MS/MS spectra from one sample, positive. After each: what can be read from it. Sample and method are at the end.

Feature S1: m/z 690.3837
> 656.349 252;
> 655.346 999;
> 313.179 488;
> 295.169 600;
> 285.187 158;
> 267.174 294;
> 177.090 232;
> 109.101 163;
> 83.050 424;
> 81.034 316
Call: Not annotated. Eluted at 9.3 min.

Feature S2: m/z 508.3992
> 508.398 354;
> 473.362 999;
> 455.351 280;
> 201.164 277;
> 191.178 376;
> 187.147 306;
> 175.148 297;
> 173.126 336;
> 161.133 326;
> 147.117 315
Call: Likely formula C30H50O5 ([M+NH4]+, ion C30H54NO5+). Eluted at 9.3 min.
Peak formulas, by exact mass: m/z 508.398 precursor; m/z 473.362 C30H49O4+; m/z 455.351 C30H47O3+; m/z 201.164 C15H21+; m/z 187.147 C14H19+; m/z 175.148 C13H19+; m/z 147.117 C11H15+

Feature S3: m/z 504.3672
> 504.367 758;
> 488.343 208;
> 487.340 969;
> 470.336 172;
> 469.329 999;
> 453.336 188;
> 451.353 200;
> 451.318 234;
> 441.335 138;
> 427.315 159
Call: Likely formula C30H46O5 ([M+NH4]+, ion C30H50NO5+). Eluted at 9.4 min.
Peak formulas, by exact mass: m/z 504.367 precursor; m/z 487.340 C30H47O5+; m/z 469.329 C30H45O4+; m/z 451.318 C30H43O3+; m/z 441.335 C29H45O3+; m/z 427.315 C28H43O3+

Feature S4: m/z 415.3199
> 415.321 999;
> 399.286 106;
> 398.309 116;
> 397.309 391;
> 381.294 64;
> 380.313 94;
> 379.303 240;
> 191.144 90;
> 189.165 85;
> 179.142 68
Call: The ion is C27H43O3+. Eluted at 9.3 min.
Peak formulas, by exact mass: m/z 415.321 precursor; m/z 399.286 C26H39O3+; m/z 397.309 C27H41O2+; m/z 379.303 C27H39O+; m/z 191.144 C13H19O+; m/z 179.142 C12H19O+

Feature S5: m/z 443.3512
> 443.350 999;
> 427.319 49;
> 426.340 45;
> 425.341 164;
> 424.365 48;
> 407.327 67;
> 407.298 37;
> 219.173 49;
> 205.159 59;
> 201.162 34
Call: Likely formula C29H46O3 ([M+H]+, ion C29H47O3+). Eluted at 9.3 min.
Peak formulas, by exact mass: m/z 443.350 precursor; m/z 427.319 C28H43O3+; m/z 425.341 C29H45O2+; m/z 407.327 C29H43O+; m/z 219.173 C15H23O+; m/z 205.159 C14H21O+; m/z 201.162 C15H21+

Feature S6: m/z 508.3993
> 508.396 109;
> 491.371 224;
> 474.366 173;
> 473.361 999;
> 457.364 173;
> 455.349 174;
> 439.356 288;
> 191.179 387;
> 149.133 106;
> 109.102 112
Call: Likely formula C30H50O5 ([M+NH4]+, ion C30H54NO5+). Eluted at 9.4 min.
Peak formulas, by exact mass: m/z 508.396 precursor; m/z 491.371 C30H51O5+; m/z 473.361 C30H49O4+; m/z 455.349 C30H47O3+; m/z 109.102 C8H13+

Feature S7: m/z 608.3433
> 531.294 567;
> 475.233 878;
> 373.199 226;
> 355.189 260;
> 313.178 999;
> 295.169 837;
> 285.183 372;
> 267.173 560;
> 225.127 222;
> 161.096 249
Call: Likely formula C32H46O10 ([M+NH4]+, ion C32H50NO10+). Class: Prenol lipids. Eluted at 9.3 min.
Peak formulas, by exact mass: m/z 531.294 C30H43O8+; m/z 475.233 C26H35O8+; m/z 373.199 C22H29O5+; m/z 355.189 C22H27O4+; m/z 313.178 C20H25O3+; m/z 295.169 C20H23O2+; m/z 285.183 C19H25O2+; m/z 267.173 C19H23O+; m/z 225.127 C16H17O+; m/z 161.096 C11H13O+

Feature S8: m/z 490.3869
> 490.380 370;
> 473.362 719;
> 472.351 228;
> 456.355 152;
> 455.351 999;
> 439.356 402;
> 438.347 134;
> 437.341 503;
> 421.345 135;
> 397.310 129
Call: Likely formula C30H48O4 ([M+NH4]+, ion C30H52NO4+). Eluted at 9.3 min.
Peak formulas, by exact mass: m/z 473.362 C30H49O4+; m/z 455.351 C30H47O3+; m/z 437.341 C30H45O2+; m/z 397.310 C27H41O2+

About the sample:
Source given for the study: eudicotyledons
MS platform: Maxis II q-TOF
Preparation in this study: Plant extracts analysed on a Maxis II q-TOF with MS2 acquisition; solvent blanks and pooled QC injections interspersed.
Title: Various plant parts
Keywords: Euphorbia, LC-MS
